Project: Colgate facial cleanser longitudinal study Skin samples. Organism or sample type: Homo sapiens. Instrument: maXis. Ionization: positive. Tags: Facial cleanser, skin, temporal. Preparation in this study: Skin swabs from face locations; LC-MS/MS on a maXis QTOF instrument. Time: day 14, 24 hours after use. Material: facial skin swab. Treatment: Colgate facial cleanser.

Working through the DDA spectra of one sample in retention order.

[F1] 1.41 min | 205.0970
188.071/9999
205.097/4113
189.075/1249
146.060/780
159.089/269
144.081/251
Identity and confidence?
Composition C11H13N2O2+; not identified further. Confidence 1.00.
Fragment ions: 205.097: precursor | 188.071: C11H10NO2+ (loss of NH3) | 146.060: C9H8NO+ (loss of C2H5NO)

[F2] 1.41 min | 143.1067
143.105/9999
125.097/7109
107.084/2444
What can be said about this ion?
C8H15O2+; most likely C8H14O2 as [M+H]+. No structure assigned. Confidence 0.93.
Fragment ions: 143.105: precursor | 125.097: C8H13O+ (loss of H2O)
Structure candidates for C8H14O2 [M+H]+, most likely first: 0.27 gamma-Octanolactone, CCCCC1CCC(=O)O1 | 0.73 something else

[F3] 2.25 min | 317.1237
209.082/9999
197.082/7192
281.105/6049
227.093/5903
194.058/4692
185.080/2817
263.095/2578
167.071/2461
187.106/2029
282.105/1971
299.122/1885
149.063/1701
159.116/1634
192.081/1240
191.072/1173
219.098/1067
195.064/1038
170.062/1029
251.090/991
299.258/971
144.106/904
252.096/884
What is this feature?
Composition C14H21O8+; not identified further. Possibly formed in the source. Confidence 1.00.
Fragment ions: 251.090: C13H15O5+ (loss of CH6O3) | 227.093: C11H15O5+ (loss of C3H6O3) | 209.082: C11H13O4+ | 197.082: C10H13O4+ | 185.080: C9H13O4+ | 167.071: C9H11O3+ | 159.116: C12H15+

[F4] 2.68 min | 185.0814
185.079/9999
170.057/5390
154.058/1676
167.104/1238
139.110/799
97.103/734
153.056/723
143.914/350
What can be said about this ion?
C9H13O4+; most likely C9H12O4 as [M+H]+. No structure assigned. Class: Phenols. Confidence 0.95.
Fragment ions: 185.079: precursor | 153.056: C8H9O3+ (loss of CH4O)
Structure candidates for C9H12O4 [M+H]+, most likely first: 0.08 2,3,5-trimethoxyphenol, COc1cc(O)c(OC)c(OC)c1 | 0.08 3,4,5-Trimethoxyphenol, COc1cc(O)cc(OC)c1OC | 0.84 something else

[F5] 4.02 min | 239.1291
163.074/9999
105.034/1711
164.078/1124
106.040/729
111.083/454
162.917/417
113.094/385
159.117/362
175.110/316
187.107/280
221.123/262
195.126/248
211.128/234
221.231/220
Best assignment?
C13H19O4+; most likely C13H18O4 as [M+H]+. No structure assigned. Confidence 0.98.
Fragment ions: 163.074: C10H11O2+ (loss of C3H8O2) | 105.034: C7H5O+
Structure candidates for C13H18O4 [M+H]+, most likely first: 0.30 1-(2-hydroxypropoxy)propan-2-yl benzoate, CC(O)COCC(C)OC(=O)c1ccccc1 | 0.12 3-(3-hydroxypropoxy)propyl benzoate, O=C(OCCCOCCCO)c1ccccc1 | 0.06 2-(2-hydroxypropoxy)propyl benzoate, CC(O)COC(C)COC(=O)c1ccccc1 | 0.06 1-(1-hydroxypropan-2-yloxy)propan-2-yl benzoate, CC(CO)OCC(C)OC(=O)c1ccccc1 | 0.03 2-(1-hydroxypropan-2-yloxy)propyl benzoate, CC(CO)OC(C)COC(=O)c1ccccc1 | 0.43 something else

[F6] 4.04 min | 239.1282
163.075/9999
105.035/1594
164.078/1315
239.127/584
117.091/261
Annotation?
C13H19O4+; most likely C13H18O4 as [M+H]+. No structure assigned. Confidence 1.00.
Fragment ions: 239.127: precursor | 163.075: C10H11O2+ (loss of C3H8O2) | 105.035: C7H5O+
Structure candidates for C13H18O4 [M+H]+, most likely first: 0.30 1-(2-hydroxypropoxy)propan-2-yl benzoate, CC(O)COCC(C)OC(=O)c1ccccc1 | 0.12 3-(3-hydroxypropoxy)propyl benzoate, O=C(OCCCOCCCO)c1ccccc1 | 0.06 2-(2-hydroxypropoxy)propyl benzoate, CC(O)COC(C)COC(=O)c1ccccc1 | 0.06 1-(1-hydroxypropan-2-yloxy)propan-2-yl benzoate, CC(CO)OCC(C)OC(=O)c1ccccc1 | 0.03 2-(1-hydroxypropan-2-yloxy)propyl benzoate, CC(CO)OC(C)COC(=O)c1ccccc1 | 0.43 something else

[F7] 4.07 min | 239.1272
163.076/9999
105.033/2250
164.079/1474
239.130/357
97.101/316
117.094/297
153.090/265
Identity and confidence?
C13H19O4+; most likely C13H18O4 as [M+H]+. No structure assigned. Confidence 0.99.
Fragment ions: 239.130: precursor | 163.076: C10H11O2+ (loss of C3H8O2) | 105.033: C7H5O+
Structure candidates for C13H18O4 [M+H]+, most likely first: 0.30 1-(2-hydroxypropoxy)propan-2-yl benzoate, CC(O)COCC(C)OC(=O)c1ccccc1 | 0.12 3-(3-hydroxypropoxy)propyl benzoate, O=C(OCCCOCCCO)c1ccccc1 | 0.06 2-(2-hydroxypropoxy)propyl benzoate, CC(O)COC(C)COC(=O)c1ccccc1 | 0.06 1-(1-hydroxypropan-2-yloxy)propan-2-yl benzoate, CC(CO)OCC(C)OC(=O)c1ccccc1 | 0.03 2-(1-hydroxypropan-2-yloxy)propyl benzoate, CC(CO)OC(C)COC(=O)c1ccccc1 | 0.43 something else

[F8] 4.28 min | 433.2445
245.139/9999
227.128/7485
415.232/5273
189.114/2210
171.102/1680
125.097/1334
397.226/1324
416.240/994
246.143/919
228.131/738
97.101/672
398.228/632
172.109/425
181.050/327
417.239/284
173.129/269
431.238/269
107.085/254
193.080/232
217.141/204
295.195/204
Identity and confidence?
Best ion formula, uncertain: C21H37O9+.
Fragment ions: 415.232: C21H35O8+ (loss of H2O) | 245.139: C12H21O5+ | 227.128: C12H19O4+ | 171.102: C9H15O3+ | 125.097: C8H13O+ | 97.101: C7H13+

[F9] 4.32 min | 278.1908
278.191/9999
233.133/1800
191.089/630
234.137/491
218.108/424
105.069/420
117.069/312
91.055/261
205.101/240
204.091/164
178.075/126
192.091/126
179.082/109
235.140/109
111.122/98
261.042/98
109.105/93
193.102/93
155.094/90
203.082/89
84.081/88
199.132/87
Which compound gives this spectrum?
Composition C20H24N+; not identified further. Class: Dibenzocycloheptenes. Confidence 1.00.
Fragment ions: 278.191: precursor | 233.133: C18H17+ (loss of C2H7N) | 205.101: C16H13+ (loss of C4H11N) | 193.102: C15H13+ (loss of C5H11N) | 117.069: C9H9+ | 105.069: C8H9+ | 91.055: C7H7+ | 84.081: C5H10N+

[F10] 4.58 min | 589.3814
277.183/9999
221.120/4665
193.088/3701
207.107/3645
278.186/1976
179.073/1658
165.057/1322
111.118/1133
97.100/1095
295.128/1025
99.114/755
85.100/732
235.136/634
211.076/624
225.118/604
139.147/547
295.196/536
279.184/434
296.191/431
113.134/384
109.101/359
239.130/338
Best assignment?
Composition C28H61O8S2+; not identified further. Confidence 0.96.
Fragment ions: 295.196: C14H31O4S+ | 277.183: C14H29O3S+ | 235.136: C11H23O3S+ | 221.120: C10H21O3S+ | 207.107: C9H19O3S+ | 193.088: C8H17O3S+ | 179.073: C7H15O3S+ | 165.057: C6H13O3S+ | 111.118: C8H15+ | 97.100: C7H13+ | 85.100: C6H13+

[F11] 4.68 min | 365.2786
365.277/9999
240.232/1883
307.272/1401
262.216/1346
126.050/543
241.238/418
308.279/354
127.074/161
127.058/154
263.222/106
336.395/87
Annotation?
[M+Na]+ of C19H38N2O3: Lauramidopropyl betaine, CCCCCCCCCCCC(=O)NCCC[N+](C)(C)CC(=O)[O-], or an isomer much like it. Confidence 0.91.
Fragment ions: 365.277: precursor | 240.232: C15H30NO+ | 127.074: C5H12NaO2+
Structure candidates for C19H38N2O3 [M+Na]+, most likely first: 0.91 Lauramidopropyl betaine, CCCCCCCCCCCC(=O)NCCC[N+](C)(C)CC(=O)[O-] | 0.09 something else

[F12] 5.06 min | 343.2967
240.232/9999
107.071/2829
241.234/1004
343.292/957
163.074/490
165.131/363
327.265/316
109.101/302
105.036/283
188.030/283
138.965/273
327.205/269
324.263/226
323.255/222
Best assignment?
Composition C19H39N2O3+; not identified further. Class: Carboxylic acids and derivatives. Confidence 0.99.
Fragment ions: 343.292: precursor | 240.232: C15H30NO+ | 163.074: C10H11O2+ | 107.071: C4H11O3+

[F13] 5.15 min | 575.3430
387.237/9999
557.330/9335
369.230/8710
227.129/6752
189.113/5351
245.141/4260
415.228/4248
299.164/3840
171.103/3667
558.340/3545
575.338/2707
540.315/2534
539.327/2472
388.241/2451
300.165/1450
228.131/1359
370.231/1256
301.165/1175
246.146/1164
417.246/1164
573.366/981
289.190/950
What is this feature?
C29H51O11+; most likely C29H50O11 as [M+H]+. No structure assigned. Class: Glycerolipids. Confidence 0.92.
Fragment ions: 575.338: precursor | 557.330: C29H49O10+ (loss of H2O) | 417.246: C21H37O8+ | 387.237: C20H35O7+ | 369.230: C20H33O6+ | 301.165: C15H25O6+ | 299.164: C19H23O3+ | 227.129: C12H19O4+ | 189.113: C9H17O4+ | 171.103: C9H15O3+

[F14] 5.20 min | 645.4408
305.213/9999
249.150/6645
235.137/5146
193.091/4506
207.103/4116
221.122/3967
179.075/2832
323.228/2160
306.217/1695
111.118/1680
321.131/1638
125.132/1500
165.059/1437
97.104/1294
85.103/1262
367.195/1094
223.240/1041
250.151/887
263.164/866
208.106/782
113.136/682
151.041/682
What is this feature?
Composition C32H69O8S2+; not identified further. Confidence 0.95.
Fragment ions: 323.228: C16H35O4S+ | 263.164: C16H23O3+ | 235.137: C11H23O3S+ | 221.122: C10H21O3S+ | 207.103: C9H19O3S+ | 193.091: C8H17O3S+ | 179.075: C7H15O3S+ | 165.059: C6H13O3S+ | 125.132: C9H17+ | 111.118: C8H15+

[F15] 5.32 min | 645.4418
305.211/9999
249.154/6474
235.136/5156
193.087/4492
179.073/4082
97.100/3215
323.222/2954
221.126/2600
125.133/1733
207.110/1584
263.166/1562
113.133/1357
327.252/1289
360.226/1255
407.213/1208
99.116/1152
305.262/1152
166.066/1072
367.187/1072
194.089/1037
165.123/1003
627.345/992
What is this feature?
Composition C32H69O8S2+; not identified further. Confidence 0.95.
Fragment ions: 327.252: C19H35O4+ | 323.222: C19H31O4+ | 305.211: C19H29O3+ | 249.154: C12H25O3S+ | 235.136: C11H23O3S+ | 193.087: C11H13O3+ | 179.073: C7H15O3S+ | 125.133: C9H17+ | 113.133: C8H17+ | 99.116: C7H15+

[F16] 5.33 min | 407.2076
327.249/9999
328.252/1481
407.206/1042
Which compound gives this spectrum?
C17H36NaO7S+; most likely C17H36O7S as [M+Na]+. No structure assigned. Confidence 0.94.
Fragment ions: 407.206: precursor | 327.249: C17H36NaO4+ (loss of SO3)
Structure candidates for C17H36O7S [M+Na]+, most likely first: 0.46 2-[2-(2-undecoxyethoxy)ethoxy]ethyl hydrogen sulfate, CCCCCCCCCCCOCCOCCOCCOS(=O)(=O)O | 0.54 something else

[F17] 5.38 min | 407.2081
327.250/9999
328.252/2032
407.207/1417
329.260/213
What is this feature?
C17H36NaO7S+; most likely C17H36O7S as [M+Na]+. No structure assigned. Confidence 0.94.
Fragment ions: 407.207: precursor | 327.250: C17H36NaO4+ (loss of SO3)
Structure candidates for C17H36O7S [M+Na]+, most likely first: 0.46 2-[2-(2-undecoxyethoxy)ethoxy]ethyl hydrogen sulfate, CCCCCCCCCCCOCCOCCOCCOS(=O)(=O)O | 0.54 something else

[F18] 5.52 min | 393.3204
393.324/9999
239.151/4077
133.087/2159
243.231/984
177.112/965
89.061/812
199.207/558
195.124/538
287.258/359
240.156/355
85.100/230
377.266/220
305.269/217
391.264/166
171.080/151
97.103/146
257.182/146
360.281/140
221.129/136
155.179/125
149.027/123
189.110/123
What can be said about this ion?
C21H45O6+; most likely C21H44O6 as [M+H]+. No structure assigned. Class: Organooxygen compounds. Confidence 0.93.
Fragment ions: 393.324: precursor | 305.269: C17H37O4+ (loss of C4H8O2) | 287.258: C17H35O3+ | 243.231: C15H31O2+ | 239.151: C10H23O6+ | 199.207: C13H27O+ | 195.124: C8H19O5+
Structure candidates for C21H44O6 [M+H]+, most likely first: 0.35 2-[2-[2-[2-(2-undecoxyethoxy)ethoxy]ethoxy]ethoxy]ethanol, CCCCCCCCCCCOCCOCCOCCOCCOCCO | 0.65 something else

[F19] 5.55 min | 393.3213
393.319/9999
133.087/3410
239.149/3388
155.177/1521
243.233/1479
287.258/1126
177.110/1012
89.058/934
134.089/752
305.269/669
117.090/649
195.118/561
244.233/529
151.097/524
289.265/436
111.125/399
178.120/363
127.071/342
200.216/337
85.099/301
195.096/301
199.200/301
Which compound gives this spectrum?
C21H45O6+; most likely C21H44O6 as [M+H]+. No structure assigned. Confidence 0.91.
Fragment ions: 393.319: precursor | 305.269: C17H37O4+ (loss of C4H8O2) | 287.258: C17H35O3+ | 243.233: C15H31O2+ | 239.149: C10H23O6+ | 151.097: C6H15O4+ | 117.090: C6H13O2+
Structure candidates for C21H44O6 [M+H]+, most likely first: 0.35 2-[2-[2-[2-(2-undecoxyethoxy)ethoxy]ethoxy]ethoxy]ethanol, CCCCCCCCCCCOCCOCCOCCOCCOCCO | 0.65 something else

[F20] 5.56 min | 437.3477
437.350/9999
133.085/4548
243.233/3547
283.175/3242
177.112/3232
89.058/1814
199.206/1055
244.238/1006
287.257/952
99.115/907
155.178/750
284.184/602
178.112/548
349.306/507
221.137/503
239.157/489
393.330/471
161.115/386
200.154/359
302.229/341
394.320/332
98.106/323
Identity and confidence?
C23H49O7+; most likely C23H48O7 as [M+H]+. No structure assigned. Confidence 0.91.
Fragment ions: 437.350: precursor | 287.257: C17H35O3+ | 283.175: C12H27O7+ | 243.233: C15H31O2+ | 221.137: C10H21O5+ | 199.206: C13H27O+ | 177.112: C8H17O4+ | 133.085: C6H13O3+
Structure candidates for C23H48O7 [M+H]+, most likely first: 0.40 CCCCCCCCCCCOCCOCCOCCOCCOCCOCCO | 0.60 something else

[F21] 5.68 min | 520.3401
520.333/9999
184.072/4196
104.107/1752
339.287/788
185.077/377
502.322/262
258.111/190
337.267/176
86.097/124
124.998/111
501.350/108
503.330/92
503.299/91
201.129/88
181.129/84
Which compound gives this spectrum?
LPC 18:2, C26H50NO7P, [M+H]+; lysophosphatidylcholine by its class-specific fragments.
Fragment ions: 339.287: C21H39O3+ | 184.072: C5H15NO4P+ | 104.107: C5H14NO+

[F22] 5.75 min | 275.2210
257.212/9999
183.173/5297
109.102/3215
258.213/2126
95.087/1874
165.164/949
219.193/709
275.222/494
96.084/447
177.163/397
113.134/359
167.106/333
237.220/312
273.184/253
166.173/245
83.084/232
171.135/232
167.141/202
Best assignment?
[M+H]+ of MG 12:0, C15H30O4. Confidence 0.90.
Fragment ions: 275.222: precursor | 257.212: C15H29O3+ (loss of H2O) | 183.173: C12H23O+ (loss of C3H8O3) | 165.164: C12H21+ | 109.102: C8H13+

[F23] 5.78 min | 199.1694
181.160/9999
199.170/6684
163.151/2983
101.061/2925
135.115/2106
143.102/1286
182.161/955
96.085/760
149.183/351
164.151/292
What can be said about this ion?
C12H23O2+; most likely C12H22O2 as [M+H]+. No structure assigned. Confidence 0.97.
Fragment ions: 199.170: precursor | 181.160: C12H21O+ (loss of H2O) | 101.061: C5H9O2+ (loss of C7H14)
Structure candidates for C12H22O2 [M+H]+, most likely first: 0.35 gamma-Dodecalactone, CCCCCCCCC1CCC(=O)O1 | 0.65 something else

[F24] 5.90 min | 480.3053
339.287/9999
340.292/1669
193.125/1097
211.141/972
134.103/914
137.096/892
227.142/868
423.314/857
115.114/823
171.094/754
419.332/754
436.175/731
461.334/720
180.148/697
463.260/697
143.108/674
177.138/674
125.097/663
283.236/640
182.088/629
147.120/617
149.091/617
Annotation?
Lipid: LPE 18:1 (C23H46NO7P, [M+H]+).
Fragment ions: 339.287: C21H39O3+ | 143.108: C8H15O2+ | 137.096: C9H13O+ | 125.097: C8H13O+

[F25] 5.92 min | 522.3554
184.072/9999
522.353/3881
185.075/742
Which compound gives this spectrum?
Composition C26H53NO7P+; not identified further. Class: Glycerophospholipids. Confidence 1.00.
Fragment ions: 522.353: precursor | 184.072: C5H15NO4P+
